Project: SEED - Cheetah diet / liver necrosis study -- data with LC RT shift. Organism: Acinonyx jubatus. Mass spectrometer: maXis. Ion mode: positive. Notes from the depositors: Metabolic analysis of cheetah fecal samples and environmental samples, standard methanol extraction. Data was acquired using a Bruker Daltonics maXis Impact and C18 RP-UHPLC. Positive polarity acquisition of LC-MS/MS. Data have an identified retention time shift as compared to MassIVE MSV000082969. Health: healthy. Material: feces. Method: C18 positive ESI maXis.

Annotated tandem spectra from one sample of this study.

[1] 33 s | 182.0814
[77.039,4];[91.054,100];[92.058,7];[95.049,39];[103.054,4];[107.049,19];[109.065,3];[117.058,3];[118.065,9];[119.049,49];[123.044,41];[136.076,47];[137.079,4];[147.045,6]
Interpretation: [M+H]+ of Tyrosine (C9H11NO3); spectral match. NC(Cc1ccc(O)cc1)C(=O)O. Belongs to Organic acids and derivatives / Carboxylic acids and derivatives.
Assigned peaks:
77.039: C6H5+ phenyl
91.054: C7H7+ benzyl/tropylium
95.049: C6H7O+ (*c1ccc(O)cc1)
103.054: C8H7+ loss of CH5NO3
107.049: C7H7O+ hydroxybenzyl
109.065: C7H9O+ (*Cc1ccc(O)cc1)
118.065: C8H8N+ loss of CH2O2 + H2O
119.049: C8H7O+ loss of CH5NO2
123.044: C7H7O2+ loss of C2H5NO
136.076: C8H10NO+ tyrosine immonium
147.045: C9H7O2+ loss of H2O + NH3

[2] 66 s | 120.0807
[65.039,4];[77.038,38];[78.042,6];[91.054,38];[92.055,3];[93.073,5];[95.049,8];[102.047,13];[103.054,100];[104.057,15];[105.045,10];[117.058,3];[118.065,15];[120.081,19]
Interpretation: Ion formula C8H10N+; adduct and structure open.
Assigned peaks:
77.038: C6H5+ loss of C2H5N
91.054: C7H7+ loss of CH3N
102.047: C8H6+•
103.054: C8H7+ loss of NH3
120.081: precursor

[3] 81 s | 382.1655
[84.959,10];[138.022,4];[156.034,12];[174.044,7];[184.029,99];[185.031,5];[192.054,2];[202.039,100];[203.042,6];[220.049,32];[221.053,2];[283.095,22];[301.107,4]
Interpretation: Unknown.

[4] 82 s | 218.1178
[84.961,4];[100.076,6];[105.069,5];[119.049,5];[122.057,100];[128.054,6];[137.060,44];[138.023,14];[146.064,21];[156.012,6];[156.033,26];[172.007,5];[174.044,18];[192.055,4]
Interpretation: Unassigned.

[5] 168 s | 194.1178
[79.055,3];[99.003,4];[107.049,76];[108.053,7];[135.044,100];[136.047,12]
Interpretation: Ion formula C11H16NO2+; adduct and structure open.
Assigned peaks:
107.049: C7H7O+ loss of C4H9NO
135.044: C8H7O2+ loss of C3H9N
Candidates, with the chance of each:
(4-carboxyphenyl)methyl-trimethylazanium, C[N+](C)(C)Cc1ccc(C(=O)O)cc1 as [M]+ (0.14)
2-phenyl-2-(trimethylazaniumyl)acetate, C[N+](C)(C)C(C(=O)[O-])c1ccccc1 as [M+H]+ (0.03)
C[N+](C)(C)CC(=O)c1ccc(O)cc1 as [M]+ (in silico) (0.03)
none of these (0.80)

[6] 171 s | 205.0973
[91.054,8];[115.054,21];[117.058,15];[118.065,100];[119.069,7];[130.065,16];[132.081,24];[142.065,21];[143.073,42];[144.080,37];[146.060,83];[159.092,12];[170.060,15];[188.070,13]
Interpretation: [M+H]+, C11H12N2O2, NC(Cc1c[nH]c2ccccc12)C(=O)O, Tryptophan [level 2].
Assigned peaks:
91.054: C7H7+ loss of C4H6N2O2
115.054: C9H7+ loss of C2H6N2O2
117.058: C8H7N+•
118.065: C8H8N+ (*c1c[nH]c2ccccc12)
130.065: C9H8N+ indolylmethyl (quinolinium)
132.081: C9H10N+ (*Cc1c[nH]c2ccccc12)
142.065: C10H8N+ loss of CH5NO2
143.073: C10H9N+•
144.080: C10H10N+ loss of CH3NO2
146.060: C9H8NO+ loss of C2H5NO
159.092: C10H11N2+ tryptophan immonium
170.060: C11H8NO+ loss of H2O + NH3
188.070: C11H10NO2+ loss of NH3

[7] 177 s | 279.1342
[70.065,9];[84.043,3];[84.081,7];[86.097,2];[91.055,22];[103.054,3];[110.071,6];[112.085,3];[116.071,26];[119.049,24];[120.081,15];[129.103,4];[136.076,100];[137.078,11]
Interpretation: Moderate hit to tyrosyl-proline, NC(Cc1ccc(O)cc1)C(=O)N1CCCC1C(=O)O; C14H18N2O4 as [M+H]+. The formula is firmer than the structure.
Assigned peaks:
70.065: C4H8N+
84.081: C5H10N+ loss of C9H9NO4
86.097: C5H12N+ loss of C9H7NO4
91.055: C7H7+ loss of C7H12N2O4
116.071: C5H10NO2+ loss of C9H9NO2
119.049: C8H7O+ loss of C6H12N2O3
120.081: C8H10N+ loss of C6H9NO4
136.076: C8H10NO+ loss of C6H9NO3

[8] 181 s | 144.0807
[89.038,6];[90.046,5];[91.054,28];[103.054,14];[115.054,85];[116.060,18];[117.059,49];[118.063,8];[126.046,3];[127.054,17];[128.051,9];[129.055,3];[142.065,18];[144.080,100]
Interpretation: Ion formula C10H10N+; adduct and structure open. Likely class: Indoles and derivatives.
Assigned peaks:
89.038: C7H5+ loss of C3H5N
91.054: C7H7+ loss of C3H3N
103.054: C8H7+ loss of C2H3N
115.054: C9H7+ loss of CH3N
127.054: C10H7+ loss of NH3
144.080: precursor

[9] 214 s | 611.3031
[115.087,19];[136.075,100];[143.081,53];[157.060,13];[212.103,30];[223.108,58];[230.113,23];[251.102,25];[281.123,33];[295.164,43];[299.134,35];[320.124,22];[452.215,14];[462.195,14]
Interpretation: Likely formula C27H42N6O10 ([M+H]+, ion C27H43N6O10+). Likely class: Polypeptides.
Assigned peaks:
115.087: C5H11N2O+
136.075: C8H10NO+
143.081: C6H11N2O2+
157.060: C6H9N2O3+
212.103: C9H14N3O3+
223.108: C11H15N2O3+
230.113: C9H16N3O4+
251.102: C12H15N2O4+
295.164: C15H23N2O4+
320.124: C15H18N3O5+
452.215: C20H30N5O7+ loss of C7H13NO3
462.195: C18H30N4O10+•
Candidates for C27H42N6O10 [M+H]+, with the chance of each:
CC(C)CC(NC(=O)C(Cc1ccc(O)cc1)NC(=O)C(CO)NC(=O)C(CO)NC(=O)C(C)NC(=O)C(C)N)C(=O)O (in silico) (0.10)
CCC(C)C(NC(=O)C(Cc1ccc(O)cc1)NC(=O)C(CO)NC(=O)C(CO)NC(=O)C(C)NC(=O)C(C)N)C(=O)O (in silico) (0.05)
none of these (0.85)

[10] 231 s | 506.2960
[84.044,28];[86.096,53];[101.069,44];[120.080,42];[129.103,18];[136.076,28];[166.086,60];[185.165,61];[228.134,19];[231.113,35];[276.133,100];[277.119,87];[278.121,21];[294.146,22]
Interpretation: Likely formula C25H39N5O6 ([M+H]+, ion C25H40N5O6+). Likely class: Polypeptides.
Assigned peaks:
84.044: C4H6NO+
86.096: C5H12N+
120.080: C8H10N+
129.103: C6H13N2O+
136.076: C8H10NO+
166.086: C9H12NO2+
185.165: C10H21N2O+
228.134: C10H18N3O3+
231.113: C13H15N2O2+
276.133: C14H18N3O3+
277.119: C14H17N2O4+
Candidates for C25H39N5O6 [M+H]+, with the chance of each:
CCC(C)C(N)C(=O)NC(C(=O)NC(CCC(N)=O)C(=O)NC(Cc1ccccc1)C(=O)O)C(C)C (in silico) (0.20)
none of these (0.80)

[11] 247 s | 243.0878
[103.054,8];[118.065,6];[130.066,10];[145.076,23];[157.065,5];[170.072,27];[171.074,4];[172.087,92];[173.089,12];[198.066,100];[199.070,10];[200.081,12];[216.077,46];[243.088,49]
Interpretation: lumichrome, C12H10N4O2, [M+H]+, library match (level 2). SMILES Cc1cc2nc3[nH]c(=O)[nH]c(=O)c3nc2cc1C. Belongs to Pteridines and derivatives.
Assigned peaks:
103.054: C8H7+ loss of C4H4N4O2
118.065: C8H8N+ loss of C4H3N3O2
130.066: C9H8N+ loss of C3H3N3O2
145.076: C9H9N2+ loss of C3H2N2O2
170.072: C10H8N3+ loss of C2H3NO2
172.087: C10H10N3+ loss of C2HNO2
198.066: C11H8N3O+ loss of CH3NO
200.081: C11H10N3O+ loss of HNCO
216.077: C11H10N3O2+ loss of HCN
243.088: precursor

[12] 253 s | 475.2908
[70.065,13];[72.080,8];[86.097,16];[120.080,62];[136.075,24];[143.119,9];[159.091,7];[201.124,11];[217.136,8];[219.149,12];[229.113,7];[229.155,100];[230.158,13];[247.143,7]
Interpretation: Likely formula C25H38N4O5 ([M+H]+, ion C25H39N4O5+).
Assigned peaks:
70.065: C4H8N+
86.097: C5H12N+
120.080: C8H10N+
136.075: C8H10NO+
159.091: C10H11N2+
201.124: C9H17N2O3+
219.149: C13H19N2O+
229.155: C11H21N2O3+
Candidates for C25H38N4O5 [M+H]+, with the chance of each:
CCC(C)C(NC(=O)C1CCCN1C(=O)C(NC(=O)C(N)Cc1ccccc1)C(C)C)C(=O)O (in silico) (0.07)
CC(C)CC(NC(=O)C1CCCN1C(=O)C(NC(=O)C(N)Cc1ccccc1)C(C)C)C(=O)O (in silico) (0.03)
none of these (0.90)
